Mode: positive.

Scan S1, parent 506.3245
86.0975 5 C5H12N+
104.1077 40 C5H14NO+
125.0000 12 C2H6O4P+
184.0732 100 C5H15NO4P+
365.3052 12 C23H41O3+ (loss of C2H8NO4P)
Composition C25H49NO7P+; not identified further. Likely class: Glycerophospholipids. Confidence 0.99. RT = 7.3 min

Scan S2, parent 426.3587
85.0299 43
97.1008 2 C7H13+
135.1175 2 C10H15+
144.1018 12 C7H14NO2+
149.1332 2 C11H17+
247.2444 3
265.2499 3
269.1749 2 C15H25O4+ (loss of C10H23N)
283.1927 2
297.2062 2 C17H29O4+ (loss of C8H19N)
367.2840 11 C22H39O4+ (loss of C3H9N)
368.2860 3
426.3584 100 C25H48NO4+ (precursor)
Lipid: CAR 18:1 (C25H47NO4, [M+H]+). Double-bond position and branching are not determined. RT = 7.5 min

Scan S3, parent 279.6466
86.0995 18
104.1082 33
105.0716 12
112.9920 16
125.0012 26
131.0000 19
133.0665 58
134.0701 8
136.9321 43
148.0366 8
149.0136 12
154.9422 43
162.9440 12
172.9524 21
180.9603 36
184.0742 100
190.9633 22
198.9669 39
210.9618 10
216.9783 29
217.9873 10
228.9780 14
No confident match or formula. RT = 6.8 min

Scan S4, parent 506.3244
81.0692 5 C6H9+
93.0711 4
95.0881 7
104.1075 10 C5H14NO+
109.1019 6 C8H13+
124.9984 6
135.1156 4
184.0730 68 C5H15NO4P+
291.2715 4
334.3097 8 C22H40NO+ (loss of C3H9O6P)
339.2883 11
362.2766 5
365.3062 100 C23H41O3+ (loss of C2H8NO4P)
366.3072 23
Composition C25H49NO7P+; not identified further. Likely class: Glycerophospholipids. Confidence 0.99. RT = 7.2 min

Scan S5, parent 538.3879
104.1077 21 C5H14NO+
124.9995 5 C2H6O4P+
184.0733 100 C5H15NO4P+
185.0773 6
520.3788 5 C27H55NO6P+ (loss of H2O)
538.3874 27 C27H57NO7P+ (precursor)
LPC 19:0, C27H56NO7P, [M+H]+; lysophosphatidylcholine by its class-specific fragments. The spectrum gives chain length, not branching or attachment site. RT = 8.0 min

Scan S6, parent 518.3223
86.0968 7 C5H12N+
104.1079 21 C5H14NO+
124.9989 7
146.9818 64 C2H5NaO4P+
184.0734 100
185.0766 6
240.0988 5
257.2474 4 C16H33O2+
313.2737 73 C19H37O3+
314.2775 16
459.2483 48 C21H41NaO7P+ (loss of C3H9N)
460.2524 12
518.3232 20 C24H50NNaO7P+ (precursor)
Composition C24H50NNaO7P+; not identified further. Likely class: Glycerophospholipids. Confidence 1.00. RT = 6.9 min

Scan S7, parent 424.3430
81.0719 2
85.0295 44
95.0865 3 C7H11+
97.1028 2
109.1010 3 C8H13+
133.1019 2 C10H13+
144.1013 13 C7H14NO2+
147.1160 3
151.1139 2
245.2279 2
263.2370 5 C18H31O+ (loss of C7H15NO3)
424.3419 100 C25H46NO4+ (precursor)
acylcarnitine; CAR 18:2; C25H45NO4; [M+H]+. RT = 7.2 min

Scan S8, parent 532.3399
93.0717 5
95.0844 4
104.1079 16 C5H14NO+
105.0710 5 C8H9+
109.1027 7
124.9986 5
133.1015 6 C10H13+
137.0463 14 C7H7NO2+•
145.1048 5
149.1300 5
184.0724 100 C9H12O4+•
258.1052 6
342.3104 5
344.3064 6
353.3041 4
358.3125 6
365.3002 8
388.2906 5
389.3022 61
390.3057 15
391.3192 35
392.3178 8 C24H42NO3+ (loss of C3H9O4P)
Tentative composition C27H51NO7P+. Likely class: Glycerophospholipids. Confidence 0.76. RT = 7.5 min

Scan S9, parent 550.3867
104.1084 22
184.0730 100 C5H15NO4P+
185.0790 4
532.3741 4
550.3854 29 C28H57NO7P+ (precursor)
[M+H]+ of LPC 20:1, C28H56NO7P (rule-based lipid annotation). The chain is known only by its carbons and double bonds. RT = 7.8 min

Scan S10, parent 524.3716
104.1076 21 C5H14NO+
124.9999 6 C2H6O4P+
184.0733 100 C5H15NO4P+
185.0764 7
341.3054 5 C21H41O3+ (loss of C5H14NO4P)
506.3607 6 C26H53NO6P+ (loss of H2O)
524.3713 28 C26H55NO7P+ (precursor)
Lipid: LPC 18:0 (C26H54NO7P, [M+H]+). Branching and the place of the chain on the backbone are not determined. RT = 7.6 min

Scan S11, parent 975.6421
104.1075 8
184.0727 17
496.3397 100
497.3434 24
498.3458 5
No annotation. RT = 7.1 min

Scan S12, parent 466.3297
155.0108 8 C3H8O5P+
294.3157 100 C20H40N+ (loss of C3H9O6P)
295.3184 22
312.3274 26 C20H42NO+ (loss of C3H7O5P)
313.3288 6
392.2906 4
466.3303 11 C23H49NO6P+ (precursor)
C23H49NO6P+; most likely C23H48NO6P as [M+H]+. No structure assigned. Likely class: Glycerophospholipids. Confidence 0.98. RT = 7.8 min.
Chance of each structure for C23H48NO6P [M+H]+: CCCCCCCCC=CCCCCCCCCNCCOP(=O)(O)OCC(O)CO (in silico): 9%; not listed: 91%

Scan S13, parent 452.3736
81.0714 2
83.0870 2
85.0295 48 C4H5O2+
86.0330 3
95.0864 3 C7H11+
97.1023 2 C7H13+
109.1013 2 C8H13+
135.1177 2 C10H15+
144.1017 14 C7H14NO2+
291.2674 3
452.3733 100 C27H50NO4+ (precursor)
Composition C27H50NO4+; not identified further. Confidence 1.00. RT = 7.7 min

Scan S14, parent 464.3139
98.9831 4
155.0117 5
292.3001 100 C20H38N+ (loss of C3H9O6P)
293.3044 24
310.3110 29 C20H40NO+ (loss of C3H7O5P)
311.3124 7
390.2784 8 C20H41NO4P+ (loss of C3H6O2)
464.3144 11 C23H47NO6P+ (precursor)
C23H47NO6P+; most likely C23H46NO6P as [M+H]+. No structure assigned. Likely class: Glycerophospholipids. Confidence 0.99. RT = 7.3 min.
Chance of each structure for C23H46NO6P [M+H]+: CCCCCC=CCC=CCCCCCCCCNCCOP(=O)(O)OCC(O)CO (in silico): 14%; not listed: 86%

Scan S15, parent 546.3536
104.1074 28 C5H14NO+
146.9818 14 C2H5NaO4P+
184.0732 22
341.3044 18 C21H41O3+
342.3080 5
487.2797 100 C23H45NaO7P+ (loss of C3H9N)
488.2833 28
506.3626 4
546.3533 17 C26H54NNaO7P+ (precursor)
C26H54NO7P, [M+Na]+: LPC 18:0 or an isomer (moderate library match). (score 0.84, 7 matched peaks). RT = 7.7 min

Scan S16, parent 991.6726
184.0734 100 C5H15NO4P+
185.0787 7
496.3398 69 C24H51NO7P+
497.3436 19
991.6740 14 C48H101N2O14P2+ (precursor)
Composition C48H101N2O14P2+; not identified further. Likely class: Glycerophospholipids. Confidence 0.98. RT = 6.9 min

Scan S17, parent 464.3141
155.0118 7
292.3001 100 C20H38N+ (loss of C3H9O6P)
293.3033 22
310.3105 27 C20H40NO+ (loss of C3H7O5P)
311.3129 6
390.2769 9 C20H41NO4P+ (loss of C3H6O2)
446.3028 6 C23H45NO5P+ (loss of H2O)
464.3145 13 C23H47NO6P+ (precursor)
C23H47NO6P+; most likely C23H46NO6P as [M+H]+. No structure assigned. Likely class: Glycerophospholipids. Confidence 0.99. RT = 7.3 min.
Chance of each structure for C23H46NO6P [M+H]+: CCCCCC=CCC=CCCCCCCCCNCCOP(=O)(O)OCC(O)CO (in silico): 14%; not listed: 86%

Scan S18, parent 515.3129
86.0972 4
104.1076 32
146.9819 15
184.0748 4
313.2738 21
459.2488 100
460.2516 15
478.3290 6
No annotation. RT = 7.0 min

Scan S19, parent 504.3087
81.0724 5
93.0711 8
95.0851 6 C7H11+
104.1075 31 C5H14NO+
107.0861 6 C8H11+
109.1012 5 C8H13+
119.0855 5 C9H11+
121.1012 5 C9H13+
125.0001 10 C2H6O4P+
129.0549 5 C6H9O3+
131.0852 4 C10H11+
133.1011 6 C10H13+
135.1165 4 C10H15+
147.1183 4
184.0732 44 C5H15NO4P+
332.2934 7
361.2728 24
362.2790 5
363.2900 100 C23H39O3+ (loss of C2H8NO4P)
364.2927 26
Composition C25H47NO7P+; not identified further. Likely class: Glycerophospholipids. Confidence 0.99. RT = 6.9 min

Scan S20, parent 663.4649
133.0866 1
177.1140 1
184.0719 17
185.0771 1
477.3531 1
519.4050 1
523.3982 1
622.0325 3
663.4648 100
No confident match or formula. RT = 8.1 min

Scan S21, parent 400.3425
85.0296 100
86.0333 6
144.1011 18 C7H14NO2+
239.2362 7
341.2686 23 C20H37O4+ (loss of C3H9N)
400.3422 95 C23H46NO4+ (precursor)
CAR 16:0, C23H45NO4, [M+H]+; acylcarnitine by its class-specific fragments. Branching and the place of the chain on the backbone are not determined. RT = 7.4 min

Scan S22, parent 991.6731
104.1075 7 C5H14NO+
184.0731 15 C5H15NO4P+
478.3286 4 C24H49NO6P+
496.3401 100 C24H51NO7P+
497.3432 26
498.3462 4
991.6724 14 C48H101N2O14P2+ (precursor)
Composition C48H101N2O14P2+; not identified further. Confidence 0.98. RT = 7.0 min

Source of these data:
Source given for the study: food metagenome
MS platform: maXis
Preparation in this study: Global FoodOmics ethanol extraction; C18 reversed-phase UHPLC; Bruker maXis Impact QTOF, positive polarity data-dependent LC-MS/MS.
Sample: extract: ethanol; setting: food; food type: Mouse; material: adult mouse; meat; method: C18 RP-UHPLC, positive mode, Bruker maXis Impact
Project: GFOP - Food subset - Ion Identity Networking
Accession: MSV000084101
